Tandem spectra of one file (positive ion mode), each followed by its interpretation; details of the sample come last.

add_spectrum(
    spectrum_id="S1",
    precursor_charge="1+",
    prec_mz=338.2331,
    ms2=[(338.233,1000,"precursor"),(172.134,277,"C9H18NO2+"),(137.096,191),(93.070,170,"C7H9+"),(154.123,106,"C9H16NO+"),(155.107,96,"C9H15O2+"),(121.101,91),(171.126,86),(86.060,83,"C4H8NO+"),(81.070,35,"C6H9+")]
)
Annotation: The ion is C19H32NO4+. Eluted at 281 s.

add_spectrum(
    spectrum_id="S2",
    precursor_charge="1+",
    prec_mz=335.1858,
    ms2=[(207.102,1000,"C12H15O3+"),(93.070,382,"C7H9+"),(335.186,248,"precursor"),(81.070,233,"C6H9+"),(179.106,202,"C11H15O2+"),(85.065,170,"C5H9O+"),(97.065,165,"C6H9O+"),(109.065,144,"C7H9O+"),(161.096,135,"C11H13O+"),(135.081,131,"C9H11O+")]
)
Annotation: The ion is C19H27O5+. Eluted at 281 s.

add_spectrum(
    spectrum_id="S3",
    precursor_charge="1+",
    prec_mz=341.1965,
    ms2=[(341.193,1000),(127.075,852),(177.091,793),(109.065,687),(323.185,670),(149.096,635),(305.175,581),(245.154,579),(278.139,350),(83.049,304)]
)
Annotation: No annotation. Eluted at 282 s.

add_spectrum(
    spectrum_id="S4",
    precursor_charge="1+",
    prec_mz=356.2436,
    ms2=[(338.233,1000,"C19H32NO4+ loss of H2O"),(172.133,298,"C9H18NO2+"),(137.096,193),(93.070,184,"C7H9+"),(154.123,99,"C9H16NO+"),(86.060,89,"C4H8NO+"),(155.107,84,"C9H15O2+"),(171.126,78),(121.101,73),(356.247,40,"precursor")]
)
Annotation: The ion is C19H34NO5+. Eluted at 286 s.

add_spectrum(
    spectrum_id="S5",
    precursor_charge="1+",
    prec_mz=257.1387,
    ms2=[(125.060,1000,"C7H9O2+"),(81.070,806,"C6H9+"),(179.107,637,"C11H15O2+ loss of C2H6O3"),(159.065,514,"C7H11O4+ loss of C6H10O"),(141.055,399,"C7H9O3+"),(99.044,248,"C5H7O2+"),(161.096,195,"C11H13O+ loss of C2H8O4"),(119.086,179,"C9H11+"),(121.101,179),(79.054,166,"C6H7+")]
)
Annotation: C13H21O5+; most likely C13H20O5 as [M+H]+. No structure assigned. Eluted at 288 s.

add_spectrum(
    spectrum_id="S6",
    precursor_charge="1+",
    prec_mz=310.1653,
    ms2=[(142.050,1000,"C6H8NO3+"),(114.055,546,"C5H8NO2+"),(210.113,385,"C11H16NO3+"),(310.165,349,"precursor"),(84.045,291,"C4H6NO+"),(101.060,215,"C5H9O2+"),(130.050,181,"C5H8NO3+"),(81.070,180,"C6H9+"),(121.101,128),(268.155,111,"C14H22NO4+ loss of C2H2O")]
)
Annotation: The ion is C16H24NO5+. Eluted at 289 s.

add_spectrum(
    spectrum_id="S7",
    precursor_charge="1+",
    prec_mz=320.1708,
    ms2=[(121.101,1000),(167.107,454,"C10H15O2+"),(93.070,360,"C7H9+"),(101.023,311,"C4H5O3+"),(149.096,252,"C10H13O+"),(139.112,145,"C9H15O+"),(119.034,107,"C4H7O4+"),(75.044,89,"C3H7O2+"),(285.134,79,"C14H21O6+ loss of H2O + NH3"),(111.081,61,"C7H11O+")]
)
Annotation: C14H26NO7+; most likely C14H22O7 as [M+NH4]+. No structure assigned. Eluted at 289 s.

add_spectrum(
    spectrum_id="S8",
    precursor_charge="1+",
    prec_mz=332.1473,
    ms2=[(332.147,1000,"precursor"),(251.164,204,"C15H23O3+ loss of CNNaO2"),(165.091,192,"C10H13O2+"),(269.175,100),(233.154,52,"C15H21O2+ loss of CH2NNaO3"),(123.081,33,"C8H11O+"),(153.091,24,"C9H13O2+"),(166.086,17,"C9H12NO2+"),(93.070,16,"C7H9+"),(135.042,16,"C6H8NaO2+")]
)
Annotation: The ion is C16H23NNaO5+. Another ion of the same compound would help confirm this. Eluted at 290 s.

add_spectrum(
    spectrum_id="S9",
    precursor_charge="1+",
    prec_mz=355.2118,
    ms2=[(95.049,1000,"C6H7O+"),(137.096,848),(107.086,770,"C8H11+"),(121.101,718),(163.076,690,"C10H11O2+"),(93.070,639,"C7H9+"),(119.086,568,"C9H11+"),(81.070,545,"C6H9+"),(209.154,455,"C13H21O2+"),(165.128,450,"C11H17O+")]
)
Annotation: The ion is C19H31O6+. Eluted at 293 s.

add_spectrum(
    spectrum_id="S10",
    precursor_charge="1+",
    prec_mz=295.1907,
    ms2=[(163.076,1000,"C10H11O2+"),(151.076,666,"C9H11O2+"),(135.081,426,"C9H11O+"),(81.070,338,"C6H9+"),(95.086,329,"C7H11+"),(277.181,261,"C17H25O3+ loss of H2O"),(250.108,242),(107.086,242,"C8H11+"),(111.081,232,"C7H11O+"),(137.096,212)]
)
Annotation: The ion is C17H27O4+. Eluted at 294 s.

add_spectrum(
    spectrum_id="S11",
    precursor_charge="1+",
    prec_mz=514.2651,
    ms2=[(137.096,1000),(93.070,937,"C7H9+"),(284.149,830,"C14H22NO5+"),(121.101,742),(147.080,708,"C10H11O+"),(142.050,646,"C6H8NO3+"),(130.050,584,"C5H8NO3+"),(149.096,501,"C10H13O+"),(119.086,488,"C9H11+"),(114.055,467,"C5H8NO2+")]
)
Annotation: The ion is C25H40NO10+. Eluted at 295 s.

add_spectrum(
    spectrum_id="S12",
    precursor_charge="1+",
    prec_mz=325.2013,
    ms2=[(307.191,1000,"C18H27O4+ loss of H2O"),(289.180,693,"C18H25O3+ loss of 2 H2O"),(81.070,614,"C6H9+"),(325.200,544,"precursor"),(179.107,494,"C11H15O2+"),(119.086,475,"C9H11+"),(161.096,400,"C11H13O+"),(247.170,388,"C16H23O2+ loss of C2H6O3"),(221.118,371,"C13H17O3+"),(166.099,352,"C10H14O2+•")]
)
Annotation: The ion is C18H29O5+. Eluted at 297 s.

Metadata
Instrument: Q Exactive
This injection: run type: standard; method: Q Exactive; material: 7'-COOH-L-NGG
Data set: 220420 PcuspJA EnvMetabOrbi
Accession: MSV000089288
